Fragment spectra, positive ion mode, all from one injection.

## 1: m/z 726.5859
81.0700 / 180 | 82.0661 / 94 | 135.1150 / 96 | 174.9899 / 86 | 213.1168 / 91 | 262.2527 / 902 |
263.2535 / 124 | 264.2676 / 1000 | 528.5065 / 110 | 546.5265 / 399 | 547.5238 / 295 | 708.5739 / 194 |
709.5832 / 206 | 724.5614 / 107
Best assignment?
[M+H]+ of HexCer 36:2;O2, C42H79NO8 (rule-based lipid annotation). Retention time: 537 s.
Assigned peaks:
  709.5832 C42H79NO7+•
  708.5739 C42H78NO7+ loss of H2O
  547.5238 C40H67+
  264.2676 C18H34N+
  262.2527 C18H32N+
  81.0700 C6H9+

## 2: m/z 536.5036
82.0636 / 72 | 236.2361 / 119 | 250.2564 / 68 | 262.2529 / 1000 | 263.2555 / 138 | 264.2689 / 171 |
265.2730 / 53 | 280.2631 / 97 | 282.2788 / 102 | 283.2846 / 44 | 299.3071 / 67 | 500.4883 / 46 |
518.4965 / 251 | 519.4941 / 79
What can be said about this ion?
Ion C34H66NO3+, likely [M+H]+ of C34H65NO3; structure open. Class: Sphingolipids. (p = 0.96). Retention time: 558 s.
Assigned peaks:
  282.2788 C18H36NO+
  280.2631 C18H34NO+
  262.2529 C18H32N+
  236.2361 C16H30N+

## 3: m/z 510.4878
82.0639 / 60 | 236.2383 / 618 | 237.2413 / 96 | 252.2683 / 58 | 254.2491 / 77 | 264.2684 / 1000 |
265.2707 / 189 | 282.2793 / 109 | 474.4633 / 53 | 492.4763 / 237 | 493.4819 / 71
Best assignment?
Head-group and chain ions give ceramide: Cer 18:1;O2/14:0, C32H63NO3, [M+H]+. Double-bond positions are not determined. Retention time: 552 s.
Assigned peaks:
  492.4763 C32H62NO2+ loss of H2O
  282.2793 C18H36NO+
  264.2684 C18H34N+
  252.2683 C17H34N+
  82.0639 C5H8N+

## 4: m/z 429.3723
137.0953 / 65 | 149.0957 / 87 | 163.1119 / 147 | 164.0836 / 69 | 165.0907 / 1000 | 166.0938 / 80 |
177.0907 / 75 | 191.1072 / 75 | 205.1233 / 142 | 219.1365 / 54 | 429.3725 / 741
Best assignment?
Ion formula C29H49O2+; adduct and structure open. Class: Prenol lipids. (p = 0.98). Retention time: 574 s.
Chance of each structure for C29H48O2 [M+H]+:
  0.26 Cc1c(C)c2c(c(C)c1O)CCC(C)(C=CCC(C)CCCC(C)CCCC(C)C)O2
  0.74 not listed
Assigned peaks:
  429.3725 C29H49O2+ precursor
  219.1365 C14H19O2+
  177.0907 C11H13O2+
  165.0907 C10H13O2+
  163.1119 C11H15O+
  149.0957 C10H13O+
  137.0953 C9H13O+

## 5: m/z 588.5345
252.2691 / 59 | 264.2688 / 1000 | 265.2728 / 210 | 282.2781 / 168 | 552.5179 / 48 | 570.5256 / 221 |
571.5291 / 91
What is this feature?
Ion C38H70NO3+, likely [M+H]+ of C38H69NO3; structure open. Class: Sphingolipids. (p = 0.96). Retention time: 586 s.
Assigned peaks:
  282.2781 C18H36NO+
  264.2688 C18H34N+

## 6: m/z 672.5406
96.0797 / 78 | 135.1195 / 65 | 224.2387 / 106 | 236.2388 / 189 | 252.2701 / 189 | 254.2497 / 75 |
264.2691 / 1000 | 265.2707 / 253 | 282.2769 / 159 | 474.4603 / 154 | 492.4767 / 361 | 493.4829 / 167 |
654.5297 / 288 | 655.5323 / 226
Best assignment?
Fragments are those of a hexosylceramide. Mass fits HexCer 18:1;O2/14:0, C38H73NO8, as [M+H]+. Retention time: 496 s.
Assigned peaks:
  654.5297 C38H72NO7+ loss of H2O
  492.4767 C32H62NO2+
  96.0797 C6H10N+

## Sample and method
Source: Homo sapiens
Acquired on: maXis
Extract: 90% EtOH
Material: stool
Clinical group: vaginal birth
Treatment: antibiotic use within <6 months
Data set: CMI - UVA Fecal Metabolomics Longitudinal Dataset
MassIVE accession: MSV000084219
